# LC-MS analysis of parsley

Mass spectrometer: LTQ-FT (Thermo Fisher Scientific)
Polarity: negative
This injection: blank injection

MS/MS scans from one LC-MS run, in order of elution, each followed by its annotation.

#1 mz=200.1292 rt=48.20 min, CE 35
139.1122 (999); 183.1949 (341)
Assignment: Ion formula C10H18NO3-; adduct and structure open.
Peaks: m/z 139.1122 C9H15O- (CH3NO2 lost)

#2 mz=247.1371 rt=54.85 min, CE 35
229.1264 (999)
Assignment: Ion formula C12H23O3S-; adduct and structure open.
Peaks: m/z 229.1264 C12H21O2S- (H2O lost)

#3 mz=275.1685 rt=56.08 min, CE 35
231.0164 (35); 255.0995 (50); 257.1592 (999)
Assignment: Ion formula C14H27O3S-; adduct and structure open.
Peaks: m/z 257.1592 C14H25O2S- (H2O lost)

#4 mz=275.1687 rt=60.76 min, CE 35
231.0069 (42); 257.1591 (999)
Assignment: Ion formula C14H27O3S-; adduct and structure open.
Peaks: m/z 257.1591 C14H25O2S- (H2O lost)

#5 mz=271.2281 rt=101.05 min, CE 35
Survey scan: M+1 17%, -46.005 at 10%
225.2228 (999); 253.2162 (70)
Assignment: Ion formula C16H31O3-; adduct and structure open. Class: Fatty Acyls.
Peaks: m/z 225.2228 C15H29O- (CH2O2 lost) | m/z 253.2162 C16H29O2- (H2O lost)
